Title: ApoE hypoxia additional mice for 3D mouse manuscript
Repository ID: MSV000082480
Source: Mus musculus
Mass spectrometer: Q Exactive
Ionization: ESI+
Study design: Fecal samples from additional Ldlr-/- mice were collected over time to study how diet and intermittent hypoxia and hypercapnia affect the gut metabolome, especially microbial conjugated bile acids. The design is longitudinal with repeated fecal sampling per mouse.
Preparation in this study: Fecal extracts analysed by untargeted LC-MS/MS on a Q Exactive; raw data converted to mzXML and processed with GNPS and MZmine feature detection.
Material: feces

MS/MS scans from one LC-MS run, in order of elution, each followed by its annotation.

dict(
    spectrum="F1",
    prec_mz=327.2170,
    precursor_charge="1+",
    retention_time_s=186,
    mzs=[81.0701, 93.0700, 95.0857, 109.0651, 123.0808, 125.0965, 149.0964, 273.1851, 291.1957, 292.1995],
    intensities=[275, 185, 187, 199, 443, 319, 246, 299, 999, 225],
    label=["C6H9+", "C7H9+", "C7H11+", "C7H9O+", "C8H11O+", "C8H13O+", "C10H13O+", "C18H25O2+ (3 H2O lost)", "C18H27O3+ (2 H2O lost)", ""]
)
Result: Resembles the [M+H-2H2O]+ spectrum of FA 18:2;O3 (m/z 293.2111); the precursor differs by +H2O2. That gives C18H31O5+. The link is tentative.

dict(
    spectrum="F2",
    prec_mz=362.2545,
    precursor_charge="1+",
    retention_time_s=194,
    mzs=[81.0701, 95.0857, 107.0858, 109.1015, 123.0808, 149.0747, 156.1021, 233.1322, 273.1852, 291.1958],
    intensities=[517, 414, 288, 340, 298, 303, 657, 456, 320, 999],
    label=["C6H9+", "C7H11+", "C8H11+", "C8H13+", "C8H11O+", "", "C8H14NO2+", "", "C18H25O2+ (H11NO4 lost)", "C18H27O3+ (H9NO3 lost)"]
)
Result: The ion is C18H36NO6+.

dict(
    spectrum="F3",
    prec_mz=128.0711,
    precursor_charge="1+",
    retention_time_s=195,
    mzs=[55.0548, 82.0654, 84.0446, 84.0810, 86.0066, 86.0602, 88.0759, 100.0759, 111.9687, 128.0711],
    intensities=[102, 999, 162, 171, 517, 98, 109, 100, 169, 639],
    label=["C4H7+ (C2H3NO2 lost)", "C5H8N+ (CH2O2 lost)", "C4H6NO+ (C2H4O lost)", "C5H10N+ (CO2 lost)", "", "C4H8NO+ (C2H2O lost)", "", "C5H10NO+ (CO lost)", "", "precursor"]
)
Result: The ion is C6H10NO2+.
Chance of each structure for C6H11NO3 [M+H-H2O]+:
Allysine, NC(CCCC=O)C(=O)O (0.07)
5-oxo-norleucine, CC(=O)CCC(N)C(=O)O (0.04)
4-amino-5-oxohexanoic acid, CC(=O)C(N)CCC(=O)O (0.04)
not listed (0.85)
